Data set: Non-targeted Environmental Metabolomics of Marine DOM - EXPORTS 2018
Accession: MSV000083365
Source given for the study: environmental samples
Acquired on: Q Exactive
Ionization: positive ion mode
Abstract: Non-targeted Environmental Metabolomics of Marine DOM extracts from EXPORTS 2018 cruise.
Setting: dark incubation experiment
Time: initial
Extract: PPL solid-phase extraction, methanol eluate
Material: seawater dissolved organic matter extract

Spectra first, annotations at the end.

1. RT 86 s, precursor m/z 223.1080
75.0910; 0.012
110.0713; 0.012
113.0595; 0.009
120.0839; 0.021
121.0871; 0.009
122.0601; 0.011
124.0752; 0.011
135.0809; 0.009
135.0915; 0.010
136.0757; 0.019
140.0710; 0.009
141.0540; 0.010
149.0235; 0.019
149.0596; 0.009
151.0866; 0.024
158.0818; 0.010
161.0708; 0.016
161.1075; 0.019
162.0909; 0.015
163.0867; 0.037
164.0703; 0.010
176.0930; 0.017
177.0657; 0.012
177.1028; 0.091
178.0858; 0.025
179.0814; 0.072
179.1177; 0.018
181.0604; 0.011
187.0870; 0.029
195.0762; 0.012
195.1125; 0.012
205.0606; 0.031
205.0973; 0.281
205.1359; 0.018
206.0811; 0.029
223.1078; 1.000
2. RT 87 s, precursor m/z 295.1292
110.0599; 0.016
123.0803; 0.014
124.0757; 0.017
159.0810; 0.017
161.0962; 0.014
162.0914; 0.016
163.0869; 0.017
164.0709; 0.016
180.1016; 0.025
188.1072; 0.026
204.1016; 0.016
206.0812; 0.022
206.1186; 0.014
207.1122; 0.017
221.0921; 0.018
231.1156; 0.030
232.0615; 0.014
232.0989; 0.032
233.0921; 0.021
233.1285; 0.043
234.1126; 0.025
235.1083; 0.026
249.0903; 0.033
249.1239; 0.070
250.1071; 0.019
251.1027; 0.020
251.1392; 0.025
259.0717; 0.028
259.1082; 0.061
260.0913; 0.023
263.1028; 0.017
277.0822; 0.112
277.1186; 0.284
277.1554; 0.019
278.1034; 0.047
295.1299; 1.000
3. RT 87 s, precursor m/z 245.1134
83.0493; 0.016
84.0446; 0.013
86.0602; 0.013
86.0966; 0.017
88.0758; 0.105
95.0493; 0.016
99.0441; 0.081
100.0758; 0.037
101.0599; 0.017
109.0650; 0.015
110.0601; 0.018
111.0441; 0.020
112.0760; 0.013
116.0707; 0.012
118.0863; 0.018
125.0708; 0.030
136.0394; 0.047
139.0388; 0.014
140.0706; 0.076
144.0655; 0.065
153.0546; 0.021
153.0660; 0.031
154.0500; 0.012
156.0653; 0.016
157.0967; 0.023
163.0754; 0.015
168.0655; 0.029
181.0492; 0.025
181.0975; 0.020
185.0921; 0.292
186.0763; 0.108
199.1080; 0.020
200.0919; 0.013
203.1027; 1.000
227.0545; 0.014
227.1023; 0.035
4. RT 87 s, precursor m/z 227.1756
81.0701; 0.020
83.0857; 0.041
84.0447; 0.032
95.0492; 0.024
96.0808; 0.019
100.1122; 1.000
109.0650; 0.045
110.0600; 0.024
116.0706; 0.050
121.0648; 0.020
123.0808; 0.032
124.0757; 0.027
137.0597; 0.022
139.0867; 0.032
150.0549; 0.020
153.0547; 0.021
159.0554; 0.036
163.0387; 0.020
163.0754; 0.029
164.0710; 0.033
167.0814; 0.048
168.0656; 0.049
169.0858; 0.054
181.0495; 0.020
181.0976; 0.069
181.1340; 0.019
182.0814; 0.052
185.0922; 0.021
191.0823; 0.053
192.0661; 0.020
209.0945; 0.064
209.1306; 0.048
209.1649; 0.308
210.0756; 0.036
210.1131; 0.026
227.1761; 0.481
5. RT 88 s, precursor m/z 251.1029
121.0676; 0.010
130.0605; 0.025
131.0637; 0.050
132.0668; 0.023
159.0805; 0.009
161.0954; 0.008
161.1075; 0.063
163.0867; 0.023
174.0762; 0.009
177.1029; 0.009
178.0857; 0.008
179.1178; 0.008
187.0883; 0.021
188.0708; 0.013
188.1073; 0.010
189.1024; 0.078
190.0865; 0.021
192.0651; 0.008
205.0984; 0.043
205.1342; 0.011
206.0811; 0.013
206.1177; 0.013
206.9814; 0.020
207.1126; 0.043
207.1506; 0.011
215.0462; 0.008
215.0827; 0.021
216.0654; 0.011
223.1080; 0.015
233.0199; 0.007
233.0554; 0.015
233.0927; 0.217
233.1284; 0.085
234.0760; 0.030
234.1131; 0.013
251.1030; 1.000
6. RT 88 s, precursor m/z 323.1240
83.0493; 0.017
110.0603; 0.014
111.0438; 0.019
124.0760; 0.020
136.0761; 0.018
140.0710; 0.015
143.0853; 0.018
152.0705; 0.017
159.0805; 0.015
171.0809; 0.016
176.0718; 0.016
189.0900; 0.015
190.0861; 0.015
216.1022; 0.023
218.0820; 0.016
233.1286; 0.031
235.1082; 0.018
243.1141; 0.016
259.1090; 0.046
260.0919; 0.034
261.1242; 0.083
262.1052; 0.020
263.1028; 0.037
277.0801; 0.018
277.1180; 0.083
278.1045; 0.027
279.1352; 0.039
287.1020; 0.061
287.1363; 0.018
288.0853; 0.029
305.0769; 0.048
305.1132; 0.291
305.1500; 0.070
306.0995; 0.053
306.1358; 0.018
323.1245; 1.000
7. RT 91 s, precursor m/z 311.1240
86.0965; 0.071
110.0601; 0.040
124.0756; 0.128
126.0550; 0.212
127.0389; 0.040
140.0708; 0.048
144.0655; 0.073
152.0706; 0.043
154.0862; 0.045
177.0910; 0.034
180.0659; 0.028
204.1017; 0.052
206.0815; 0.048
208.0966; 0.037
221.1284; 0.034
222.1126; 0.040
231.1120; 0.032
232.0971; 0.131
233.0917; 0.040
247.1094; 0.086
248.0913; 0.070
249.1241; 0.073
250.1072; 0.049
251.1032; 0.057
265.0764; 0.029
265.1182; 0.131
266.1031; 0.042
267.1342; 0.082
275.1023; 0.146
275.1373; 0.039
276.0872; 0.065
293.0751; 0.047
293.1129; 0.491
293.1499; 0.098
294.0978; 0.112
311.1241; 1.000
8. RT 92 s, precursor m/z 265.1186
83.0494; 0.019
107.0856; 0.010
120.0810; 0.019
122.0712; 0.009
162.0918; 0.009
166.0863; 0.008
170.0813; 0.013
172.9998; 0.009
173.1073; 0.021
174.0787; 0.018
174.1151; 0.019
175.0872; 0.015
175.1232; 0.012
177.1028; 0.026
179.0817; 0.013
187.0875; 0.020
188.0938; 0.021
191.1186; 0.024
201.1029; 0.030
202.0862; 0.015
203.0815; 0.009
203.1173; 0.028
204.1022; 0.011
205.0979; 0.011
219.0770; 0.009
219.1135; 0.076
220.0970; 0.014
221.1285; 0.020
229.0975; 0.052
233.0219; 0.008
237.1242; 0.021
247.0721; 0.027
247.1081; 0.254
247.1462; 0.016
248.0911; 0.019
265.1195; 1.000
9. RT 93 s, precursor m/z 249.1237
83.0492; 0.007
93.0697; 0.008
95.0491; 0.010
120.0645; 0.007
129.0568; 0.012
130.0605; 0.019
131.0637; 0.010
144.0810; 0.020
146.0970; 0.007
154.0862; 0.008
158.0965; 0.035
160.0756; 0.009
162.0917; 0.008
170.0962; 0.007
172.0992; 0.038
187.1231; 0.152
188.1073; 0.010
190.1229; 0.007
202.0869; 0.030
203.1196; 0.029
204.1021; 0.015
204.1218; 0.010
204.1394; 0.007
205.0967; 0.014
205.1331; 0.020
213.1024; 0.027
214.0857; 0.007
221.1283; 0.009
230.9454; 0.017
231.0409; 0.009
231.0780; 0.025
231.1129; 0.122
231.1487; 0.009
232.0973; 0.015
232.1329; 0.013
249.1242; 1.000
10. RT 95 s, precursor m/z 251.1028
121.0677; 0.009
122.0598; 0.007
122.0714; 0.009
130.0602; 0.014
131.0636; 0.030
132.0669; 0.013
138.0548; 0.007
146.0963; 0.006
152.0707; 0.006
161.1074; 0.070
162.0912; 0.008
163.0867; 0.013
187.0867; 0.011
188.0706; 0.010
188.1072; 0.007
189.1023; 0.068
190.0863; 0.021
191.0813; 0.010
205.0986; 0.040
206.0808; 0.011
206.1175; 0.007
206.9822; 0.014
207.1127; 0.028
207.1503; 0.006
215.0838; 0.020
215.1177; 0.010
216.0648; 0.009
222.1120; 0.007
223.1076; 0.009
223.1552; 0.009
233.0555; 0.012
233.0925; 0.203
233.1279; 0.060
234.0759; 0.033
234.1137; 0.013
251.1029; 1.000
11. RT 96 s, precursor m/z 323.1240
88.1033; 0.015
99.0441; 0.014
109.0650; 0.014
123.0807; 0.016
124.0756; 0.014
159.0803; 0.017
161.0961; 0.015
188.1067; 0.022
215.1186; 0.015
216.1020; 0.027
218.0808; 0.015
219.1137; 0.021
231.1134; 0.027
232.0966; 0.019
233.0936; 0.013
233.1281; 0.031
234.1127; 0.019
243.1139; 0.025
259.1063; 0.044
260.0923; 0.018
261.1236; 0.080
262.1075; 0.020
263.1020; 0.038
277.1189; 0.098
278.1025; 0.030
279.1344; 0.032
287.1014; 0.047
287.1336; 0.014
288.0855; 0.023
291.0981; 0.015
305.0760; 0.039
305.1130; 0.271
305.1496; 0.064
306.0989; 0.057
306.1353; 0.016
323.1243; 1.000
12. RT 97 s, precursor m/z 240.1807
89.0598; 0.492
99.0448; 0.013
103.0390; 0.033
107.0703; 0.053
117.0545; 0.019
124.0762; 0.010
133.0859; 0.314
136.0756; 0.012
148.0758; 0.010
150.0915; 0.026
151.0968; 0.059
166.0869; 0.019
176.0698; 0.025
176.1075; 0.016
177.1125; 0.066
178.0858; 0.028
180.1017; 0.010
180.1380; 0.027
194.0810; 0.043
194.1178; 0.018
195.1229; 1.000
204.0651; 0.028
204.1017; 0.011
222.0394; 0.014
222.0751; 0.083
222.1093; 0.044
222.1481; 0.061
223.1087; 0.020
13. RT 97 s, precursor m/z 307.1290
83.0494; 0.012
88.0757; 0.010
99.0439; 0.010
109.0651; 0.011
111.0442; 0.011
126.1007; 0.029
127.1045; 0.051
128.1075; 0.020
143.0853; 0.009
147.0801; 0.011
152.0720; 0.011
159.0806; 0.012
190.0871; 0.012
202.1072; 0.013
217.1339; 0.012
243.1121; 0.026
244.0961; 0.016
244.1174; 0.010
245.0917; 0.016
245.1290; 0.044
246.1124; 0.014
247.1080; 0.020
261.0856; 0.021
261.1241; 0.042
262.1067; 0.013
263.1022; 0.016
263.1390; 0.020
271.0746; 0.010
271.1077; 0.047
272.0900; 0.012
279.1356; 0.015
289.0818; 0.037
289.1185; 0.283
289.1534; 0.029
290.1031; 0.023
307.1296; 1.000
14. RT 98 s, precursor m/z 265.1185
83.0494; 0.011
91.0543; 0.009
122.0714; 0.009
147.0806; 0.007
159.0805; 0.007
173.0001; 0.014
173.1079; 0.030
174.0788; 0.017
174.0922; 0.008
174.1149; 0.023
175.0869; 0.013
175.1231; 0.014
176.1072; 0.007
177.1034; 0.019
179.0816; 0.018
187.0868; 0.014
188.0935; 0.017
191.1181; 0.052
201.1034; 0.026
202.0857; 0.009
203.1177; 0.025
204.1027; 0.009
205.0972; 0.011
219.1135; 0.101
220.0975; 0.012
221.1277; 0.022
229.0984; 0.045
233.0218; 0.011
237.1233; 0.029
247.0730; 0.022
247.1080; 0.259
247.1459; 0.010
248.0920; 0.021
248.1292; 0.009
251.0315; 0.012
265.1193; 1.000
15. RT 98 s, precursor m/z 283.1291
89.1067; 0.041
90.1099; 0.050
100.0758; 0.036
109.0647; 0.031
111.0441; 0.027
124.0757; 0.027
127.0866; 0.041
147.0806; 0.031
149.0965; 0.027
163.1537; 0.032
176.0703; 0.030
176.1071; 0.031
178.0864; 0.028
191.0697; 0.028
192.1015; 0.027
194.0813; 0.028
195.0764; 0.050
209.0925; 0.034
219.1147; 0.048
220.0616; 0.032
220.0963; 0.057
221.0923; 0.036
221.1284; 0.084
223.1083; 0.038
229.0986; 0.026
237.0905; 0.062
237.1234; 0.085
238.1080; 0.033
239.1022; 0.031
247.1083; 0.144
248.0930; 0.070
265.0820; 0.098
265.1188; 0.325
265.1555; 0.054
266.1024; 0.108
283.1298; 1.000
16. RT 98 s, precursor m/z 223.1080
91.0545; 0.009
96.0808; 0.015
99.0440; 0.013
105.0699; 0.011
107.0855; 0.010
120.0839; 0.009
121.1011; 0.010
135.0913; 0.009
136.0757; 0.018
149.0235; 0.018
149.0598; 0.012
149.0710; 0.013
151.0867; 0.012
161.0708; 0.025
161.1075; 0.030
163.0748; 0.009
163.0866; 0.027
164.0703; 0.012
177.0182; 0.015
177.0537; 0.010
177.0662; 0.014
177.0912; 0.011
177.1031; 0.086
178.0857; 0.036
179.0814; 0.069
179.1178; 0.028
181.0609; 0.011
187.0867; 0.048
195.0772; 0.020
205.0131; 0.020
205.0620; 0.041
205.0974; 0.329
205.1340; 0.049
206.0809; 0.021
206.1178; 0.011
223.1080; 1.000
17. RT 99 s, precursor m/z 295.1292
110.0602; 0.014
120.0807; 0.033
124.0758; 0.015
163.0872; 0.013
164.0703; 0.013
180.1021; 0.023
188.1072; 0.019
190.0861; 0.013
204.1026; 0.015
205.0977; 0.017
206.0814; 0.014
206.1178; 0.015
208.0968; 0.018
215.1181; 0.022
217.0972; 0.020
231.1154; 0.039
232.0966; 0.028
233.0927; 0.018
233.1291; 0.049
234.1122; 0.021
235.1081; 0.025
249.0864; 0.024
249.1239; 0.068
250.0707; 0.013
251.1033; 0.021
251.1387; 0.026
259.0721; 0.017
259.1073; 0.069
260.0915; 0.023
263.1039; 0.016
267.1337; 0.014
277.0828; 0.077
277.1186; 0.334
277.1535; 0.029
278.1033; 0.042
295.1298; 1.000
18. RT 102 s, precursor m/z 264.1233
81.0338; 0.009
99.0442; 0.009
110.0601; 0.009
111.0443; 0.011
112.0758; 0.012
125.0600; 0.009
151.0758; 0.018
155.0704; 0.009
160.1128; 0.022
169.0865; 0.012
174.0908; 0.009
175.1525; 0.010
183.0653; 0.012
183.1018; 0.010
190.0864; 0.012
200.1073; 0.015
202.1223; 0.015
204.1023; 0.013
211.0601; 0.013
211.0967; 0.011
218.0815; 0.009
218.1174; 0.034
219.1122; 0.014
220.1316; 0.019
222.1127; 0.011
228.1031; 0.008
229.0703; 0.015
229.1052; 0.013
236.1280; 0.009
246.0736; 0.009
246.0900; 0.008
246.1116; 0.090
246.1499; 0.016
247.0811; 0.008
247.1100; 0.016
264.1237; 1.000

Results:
1 (223.1080): The ion is C11H15N2O3+.
Annotated peaks: 223.1078: C11H15N2O3+ (precursor); 206.0811: C11H12NO3+; 205.0973: C11H13N2O2+; 195.1125: C10H15N2O2+; 195.0762: C9H11N2O3+; 187.0870: C11H11N2O+; 179.1177: C10H15N2O+; 179.0814: C9H11N2O2+; 178.0858: C10H12NO2+; 177.1028: C10H13N2O+; 177.0657: C9H9N2O2+; 163.0867: C9H11N2O+; 162.0909: C10H12NO+; 161.1075: C10H13N2+; 161.0708: C9H9N2O+; 151.0866: C8H11N2O+; 149.0235: C8H5O3+; 136.0757: C8H10NO+; 75.0910: C3H11N2+
2 (295.1292): The ion is C14H19N2O5+.
Annotated peaks: 295.1299: C14H19N2O5+ (precursor); 278.1034: C14H16NO5+; 277.1186: C14H17N2O4+; 263.1028: C13H15N2O4+; 260.0913: C14H14NO4+; 259.1082: C14H15N2O3+; 251.1392: C13H19N2O3+; 251.1027: C12H15N2O4+; 250.1071: C13H16NO4+; 249.1239: C13H17N2O3+; 235.1083: C12H15N2O3+; 234.1126: C13H16NO3+; 233.1285: C13H17N2O2+; 233.0921: C12H13N2O3+; 232.0615: C12H10NO4+; 221.0921: C11H13N2O3+; 207.1122: C11H15N2O2+; 206.1186: C12H16NO2+; 206.0812: C11H12NO3+; 204.1016: C12H14NO2+; 188.1072: C12H14NO+; 180.1016: C10H14NO2+; 164.0709: C9H10NO2+; 163.0869: C9H11N2O+; 162.0914: C10H12NO+; 161.0962: C11H13O+; 159.0810: C11H11O+; 124.0757: C7H10NO+; 110.0599: C6H8NO+
3 (245.1134): The ion is C10H17N2O5+. Class: Carboxylic acids and derivatives.
Annotated peaks: 203.1027: C8H15N2O4+; 186.0763: C8H12NO4+; 185.0921: C8H13N2O3+; 144.0655: C6H10NO3+; 140.0706: C7H10NO2+; 136.0394: C7H6NO2+; 99.0441: C5H7O2+; 88.0758: C4H10NO+
4 (227.1756): The ion is C12H23N2O2+.
Annotated peaks: 227.1761: C12H23N2O2+ (precursor); 209.1649: C12H21N2O+; 116.0706: C5H10NO2+; 109.0650: C7H9O+; 100.1122: C6H14N+; 83.0857: C6H11+
5 (251.1029): The ion is C12H15N2O4+.
Annotated peaks: 251.1030: C12H15N2O4+ (precursor); 234.0760: C12H12NO4+; 233.0927: C12H13N2O3+; 223.1080: C11H15N2O3+; 216.0654: C12H10NO3+; 207.1126: C11H15N2O2+; 206.0811: C11H12NO3+; 190.0865: C11H12NO2+; 189.1024: C11H13N2O+; 188.0708: C11H10NO2+; 163.0867: C9H11N2O+; 161.1075: C10H13N2+; 159.0805: C11H11O+
6 (323.1240): The ion is C15H19N2O6+.
Annotated peaks: 323.1245: C15H19N2O6+ (precursor); 305.1132: C15H17N2O5+; 287.1020: C15H15N2O4+; 277.1180: C14H17N2O4+; 263.1028: C13H15N2O4+; 261.1242: C14H17N2O3+; 260.0919: C14H14NO4+; 235.1082: C12H15N2O3+; 233.1286: C13H17N2O2+; 218.0820: C12H12NO3+; 216.1022: C13H14NO2+; 190.0861: C11H12NO2+; 171.0809: C12H11O+; 159.0805: C11H11O+; 152.0705: C8H10NO2+; 143.0853: C11H11+; 140.0710: C7H10NO2+; 136.0761: C8H10NO+; 124.0760: C7H10NO+; 111.0438: C6H7O2+; 110.0603: C6H8NO+; 83.0493: C5H7O+
7 (311.1240): Ion C14H19N2O6+, likely [M+H]+ of C14H18N2O6; structure open.
Annotated peaks: 311.1241: C14H19N2O6+ (precursor); 294.0978: C14H16NO6+; 293.1129: C14H17N2O5+; 276.0872: C14H14NO5+; 275.1023: C14H15N2O4+; 267.1342: C13H19N2O4+; 266.1031: C13H16NO5+; 265.1182: C13H17N2O4+; 251.1032: C12H15N2O4+; 250.1072: C13H16NO4+; 249.1241: C13H17N2O3+; 248.0913: C13H14NO4+; 233.0917: C12H13N2O3+; 232.0971: C13H14NO3+; 231.1120: C13H15N2O2+; 222.1126: C12H16NO3+; 221.1284: C12H17N2O2+; 208.0966: C11H14NO3+; 206.0815: C11H12NO3+; 204.1017: C12H14NO2+; 180.0659: C9H10NO3+; 177.0910: C11H13O2+; 154.0862: C8H12NO2+; 152.0706: C8H10NO2+; 144.0655: C6H10NO3+; 140.0708: C7H10NO2+; 127.0389: C6H7O3+; 126.0550: C6H8NO2+; 124.0756: C7H10NO+; 110.0601: C6H8NO+; 86.0965: C5H12N+
8 (265.1186): The ion is C13H17N2O4+.
Annotated peaks: 265.1195: C13H17N2O4+ (precursor); 248.0911: C13H14NO4+; 247.1081: C13H15N2O3+; 237.1242: C12H17N2O3+; 229.0975: C13H13N2O2+; 221.1285: C12H17N2O2+; 220.0970: C12H14NO3+; 219.1135: C12H15N2O2+; 205.0979: C11H13N2O2+; 204.1022: C12H14NO2+; 203.1173: C12H15N2O+; 202.0862: C12H12NO2+; 201.1029: C12H13N2O+; 191.1186: C11H15N2O+; 187.0875: C11H11N2O+; 179.0817: C9H11N2O2+; 177.1028: C10H13N2O+; 175.1232: C11H15N2+; 175.0872: C10H11N2O+; 173.1073: C11H13N2+; 170.0813: C8H12NO3+; 120.0810: C8H10N+; 83.0494: C5H7O+
9 (249.1237): The ion is C13H17N2O3+.
Annotated peaks: 249.1242: C13H17N2O3+ (precursor); 232.0973: C13H14NO3+; 231.1129: C13H15N2O2+; 221.1283: C12H17N2O2+; 214.0857: C13H12NO2+; 213.1024: C13H13N2O+; 205.1331: C12H17N2O+; 205.0967: C11H13N2O2+; 204.1021: C12H14NO2+; 202.0869: C12H12NO2+; 190.1229: C12H16NO+; 188.1073: C12H14NO+; 187.1231: C12H15N2+; 172.0992: C11H12N2+•; 170.0962: C12H12N+; 162.0917: C10H12NO+; 160.0756: C10H10NO+; 158.0965: C11H12N+; 154.0862: C8H12NO2+; 146.0970: C10H12N+; 144.0810: C10H10N+; 95.0491: C6H7O+; 93.0697: C7H9+; 83.0492: C5H7O+
10 (251.1028): The ion is C12H15N2O4+.
Annotated peaks: 251.1029: C12H15N2O4+ (precursor); 234.0759: C12H12NO4+; 233.0925: C12H13N2O3+; 223.1076: C11H15N2O3+; 216.0648: C12H10NO3+; 207.1127: C11H15N2O2+; 206.0808: C11H12NO3+; 191.0813: C10H11N2O2+; 190.0863: C11H12NO2+; 189.1023: C11H13N2O+; 188.0706: C11H10NO2+; 187.0867: C11H11N2O+; 163.0867: C9H11N2O+; 162.0912: C10H12NO+; 161.1074: C10H13N2+
11 (323.1240): The ion is C15H19N2O6+.
Annotated peaks: 323.1243: C15H19N2O6+ (precursor); 305.1130: C15H17N2O5+; 291.0981: C14H15N2O5+; 279.1344: C14H19N2O4+; 278.1025: C14H16NO5+; 277.1189: C14H17N2O4+; 263.1020: C13H15N2O4+; 262.1075: C14H16NO4+; 261.1236: C14H17N2O3+; 260.0923: C14H14NO4+; 243.1139: C14H15N2O2+; 234.1127: C13H16NO3+; 233.1281: C13H17N2O2+; 232.0966: C13H14NO3+; 231.1134: C13H15N2O2+; 219.1137: C12H15N2O2+; 218.0808: C12H12NO3+; 216.1020: C13H14NO2+; 215.1186: C13H15N2O+; 188.1067: C12H14NO+; 161.0961: C11H13O+; 159.0803: C11H11O+; 124.0756: C7H10NO+; 109.0650: C7H9O+; 99.0441: C5H7O2+
12 (240.1807): Ion C10H26NO5+, likely [M+NH4]+ of C10H22O5; structure open. Class: Organooxygen compounds.
Ranked candidates for C10H22O5 [M+NH4]+: 3,6,9,12-Tetraoxatetradecan-1-ol, CCOCCOCCOCCOCCO, p=43%; other, p=57%
Annotated peaks: 195.1229: C8H19O5+; 177.1125: C8H17O4+; 151.0968: C6H15O4+; 107.0703: C4H11O3+; 89.0598: C4H9O2+
13 (307.1290): Best ion formula, uncertain: C15H19N2O5+.
Annotated peaks: 307.1296: C15H19N2O5+ (precursor); 290.1031: C15H16NO5+; 289.1185: C15H17N2O4+; 271.1077: C15H15N2O3+; 263.1390: C14H19N2O3+; 263.1022: C13H15N2O4+; 262.1067: C14H16NO4+; 261.1241: C14H17N2O3+; 247.1080: C13H15N2O3+; 246.1124: C14H16NO3+; 245.1290: C14H17N2O2+; 245.0917: C13H13N2O3+; 244.0961: C14H14NO3+; 243.1121: C14H15N2O2+; 217.1339: C13H17N2O+; 202.1072: C9H16NO4+; 190.0871: C11H12NO2+; 159.0806: C11H11O+; 83.0494: C5H7O+
14 (265.1185): The ion is C13H17N2O4+.
Annotated peaks: 265.1193: C13H17N2O4+ (precursor); 248.0920: C13H14NO4+; 247.1080: C13H15N2O3+; 237.1233: C12H17N2O3+; 221.1277: C12H17N2O2+; 220.0975: C12H14NO3+; 219.1135: C12H15N2O2+; 205.0972: C11H13N2O2+; 203.1177: C12H15N2O+; 191.1181: C11H15N2O+; 187.0868: C11H11N2O+; 179.0816: C9H11N2O2+; 175.1231: C11H15N2+; 175.0869: C10H11N2O+; 173.1079: C11H13N2+; 83.0494: C5H7O+
15 (283.1291): The ion is C13H19N2O5+.
Annotated peaks: 283.1298: C13H19N2O5+ (precursor); 266.1024: C13H16NO5+; 265.1188: C13H17N2O4+; 247.1083: C13H15N2O3+; 239.1022: C11H15N2O4+; 238.1080: C12H16NO4+; 237.1234: C12H17N2O3+; 223.1083: C11H15N2O3+; 221.1284: C12H17N2O2+; 221.0923: C11H13N2O3+; 220.0963: C12H14NO3+; 209.0925: C10H13N2O3+; 195.0764: C9H11N2O3+; 194.0813: C10H12NO3+; 192.1015: C11H14NO2+; 191.0697: C11H11O3+; 178.0864: C10H12NO2+; 176.1071: C11H14NO+; 176.0703: C10H10NO2+; 149.0965: C10H13O+; 147.0806: C10H11O+; 127.0866: C6H11N2O+; 124.0757: C7H10NO+; 111.0441: C6H7O2+; 109.0647: C7H9O+; 100.0758: C5H10NO+; 89.1067: C4H13N2+
16 (223.1080): The ion is C11H15N2O3+.
Annotated peaks: 223.1080: C11H15N2O3+ (precursor); 206.0809: C11H12NO3+; 205.0974: C11H13N2O2+; 195.0772: C9H11N2O3+; 187.0867: C11H11N2O+; 179.1178: C10H15N2O+; 179.0814: C9H11N2O2+; 178.0857: C10H12NO2+; 177.1031: C10H13N2O+; 177.0662: C9H9N2O2+; 163.0866: C9H11N2O+; 161.1075: C10H13N2+; 161.0708: C9H9N2O+; 149.0710: C8H9N2O+; 149.0235: C8H5O3+; 136.0757: C8H10NO+; 96.0808: C6H10N+
17 (295.1292): The ion is C14H19N2O5+.
Annotated peaks: 295.1298: C14H19N2O5+ (precursor); 278.1033: C14H16NO5+; 277.1186: C14H17N2O4+; 267.1337: C13H19N2O4+; 260.0915: C14H14NO4+; 259.1073: C14H15N2O3+; 251.1387: C13H19N2O3+; 251.1033: C12H15N2O4+; 249.1239: C13H17N2O3+; 249.0864: C12H13N2O4+; 235.1081: C12H15N2O3+; 234.1122: C13H16NO3+; 233.1291: C13H17N2O2+; 233.0927: C12H13N2O3+; 232.0966: C13H14NO3+; 217.0972: C12H13N2O2+; 215.1181: C13H15N2O+; 208.0968: C11H14NO3+; 206.1178: C12H16NO2+; 206.0814: C11H12NO3+; 205.0977: C11H13N2O2+; 204.1026: C12H14NO2+; 188.1072: C12H14NO+; 180.1021: C10H14NO2+; 124.0758: C7H10NO+; 120.0807: C8H10N+; 110.0602: C6H8NO+
18 (264.1233): The ion is C14H18NO4+.
Annotated peaks: 264.1237: C14H18NO4+ (precursor); 246.1116: C14H16NO3+; 236.1280: C13H18NO3+; 222.1127: C12H16NO3+; 218.1174: C13H16NO2+; 218.0815: C12H12NO3+; 211.0967: C11H15O4+; 204.1023: C12H14NO2+; 202.1223: C13H16NO+; 200.1073: C13H14NO+; 190.0864: C11H12NO2+; 183.1018: C10H15O3+; 183.0653: C9H11O4+; 174.0908: C11H12NO+; 169.0865: C9H13O3+; 160.1128: C11H14N+; 155.0704: C8H11O3+; 151.0758: C9H11O2+; 125.0600: C7H9O2+; 112.0758: C6H10NO+; 111.0443: C6H7O2+; 110.0601: C6H8NO+; 99.0442: C5H7O2+; 81.0338: C5H5O+
